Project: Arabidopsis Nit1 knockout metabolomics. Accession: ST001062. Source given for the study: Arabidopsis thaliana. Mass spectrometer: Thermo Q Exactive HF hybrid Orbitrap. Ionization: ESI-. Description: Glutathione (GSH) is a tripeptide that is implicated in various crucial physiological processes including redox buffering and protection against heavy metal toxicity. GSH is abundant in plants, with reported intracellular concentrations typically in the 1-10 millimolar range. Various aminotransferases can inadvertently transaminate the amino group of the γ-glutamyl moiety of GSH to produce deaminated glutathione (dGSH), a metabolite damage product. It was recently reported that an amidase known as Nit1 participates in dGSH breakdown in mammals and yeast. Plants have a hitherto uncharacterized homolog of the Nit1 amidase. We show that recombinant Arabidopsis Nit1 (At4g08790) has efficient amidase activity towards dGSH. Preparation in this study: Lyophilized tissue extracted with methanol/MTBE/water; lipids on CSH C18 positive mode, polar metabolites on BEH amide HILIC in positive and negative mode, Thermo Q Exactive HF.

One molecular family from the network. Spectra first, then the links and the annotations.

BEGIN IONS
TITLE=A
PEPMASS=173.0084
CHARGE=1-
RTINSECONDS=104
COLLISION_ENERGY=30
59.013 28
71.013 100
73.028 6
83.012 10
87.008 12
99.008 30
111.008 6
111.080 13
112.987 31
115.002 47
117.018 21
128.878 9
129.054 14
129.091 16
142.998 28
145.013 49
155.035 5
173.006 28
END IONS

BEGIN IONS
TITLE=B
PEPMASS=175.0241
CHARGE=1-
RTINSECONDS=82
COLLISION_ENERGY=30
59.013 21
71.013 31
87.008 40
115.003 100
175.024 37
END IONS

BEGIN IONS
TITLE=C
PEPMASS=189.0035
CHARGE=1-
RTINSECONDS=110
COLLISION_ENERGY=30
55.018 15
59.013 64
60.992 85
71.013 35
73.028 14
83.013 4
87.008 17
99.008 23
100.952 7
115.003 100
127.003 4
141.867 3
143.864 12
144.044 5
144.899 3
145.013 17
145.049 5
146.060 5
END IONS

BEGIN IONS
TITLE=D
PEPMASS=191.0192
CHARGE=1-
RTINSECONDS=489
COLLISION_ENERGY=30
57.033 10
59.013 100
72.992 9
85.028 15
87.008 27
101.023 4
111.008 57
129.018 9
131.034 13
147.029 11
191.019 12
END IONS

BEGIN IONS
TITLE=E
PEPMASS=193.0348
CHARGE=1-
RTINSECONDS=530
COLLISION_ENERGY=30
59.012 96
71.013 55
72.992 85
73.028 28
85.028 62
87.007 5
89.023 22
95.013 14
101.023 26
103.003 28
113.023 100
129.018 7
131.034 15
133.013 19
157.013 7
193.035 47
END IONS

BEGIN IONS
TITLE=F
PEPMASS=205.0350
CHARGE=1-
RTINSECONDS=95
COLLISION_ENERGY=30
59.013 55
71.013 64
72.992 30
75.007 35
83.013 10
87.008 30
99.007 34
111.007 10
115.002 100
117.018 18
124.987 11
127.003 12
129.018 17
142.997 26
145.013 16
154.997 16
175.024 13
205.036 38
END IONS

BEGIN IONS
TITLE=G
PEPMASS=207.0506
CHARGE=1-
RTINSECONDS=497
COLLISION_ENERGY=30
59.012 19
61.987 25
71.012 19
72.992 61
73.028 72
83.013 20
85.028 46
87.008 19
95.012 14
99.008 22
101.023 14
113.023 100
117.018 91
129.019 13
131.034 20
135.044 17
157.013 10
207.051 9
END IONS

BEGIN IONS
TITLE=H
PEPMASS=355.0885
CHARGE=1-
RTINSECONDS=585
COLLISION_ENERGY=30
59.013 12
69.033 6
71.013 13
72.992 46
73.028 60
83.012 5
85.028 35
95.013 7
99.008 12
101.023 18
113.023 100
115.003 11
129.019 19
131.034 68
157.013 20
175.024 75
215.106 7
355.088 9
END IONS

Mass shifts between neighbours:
F vs B: delta m/z 30.011, +CH2O
C vs B: delta m/z 13.979, +O -H2
F vs A: delta m/z 32.027, +CH4O
G vs F: delta m/z 2.016, +H2
G vs E: delta m/z 14.016, +CH2
H vs G: delta m/z 148.038, +C5H8O5
E vs D: delta m/z 2.016, +H2

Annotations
B: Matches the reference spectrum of Ascorbic acid. Formula C6H8O6, ion [M-H]-, structure OC1=C(O)C(=O)OC1C(O)CO. The isomer OCC(O)c1oc(O)c(O)c1O fits about as well. Compound class: Organoheterocyclic compounds / Dihydrofurans.
F: Main product ions: 115.002 C4H3O4-, 99.007 C4H3O3-, 71.013 C3H3O2-, 59.013 C2H3O2-. Level 3: related to the [M-H]- ion of ascorbic acid, OCC(O)c1oc(O)c(O)c1O, with +CH2O (+30.0106 Da). Formula C7H10O7, [M-H]-. The link is tentative.
C: The ion is C6H5O7-.
A: The ion is C6H5O6-.
G: Assigned ions: 117.018 C4H5O4-, 113.023 C5H5O3-. The ion is C7H11O7-. Confidence 1.00.
E: The ion is C6H9O7-. Likely class: Organooxygen compounds. Confidence 1.00.
H: Likely formula C12H20O12 ([M-H]-, ion C12H19O12-). Confidence 0.99.
D: Likely formula C6H8O7 ([M-H]-, ion C6H7O7-).
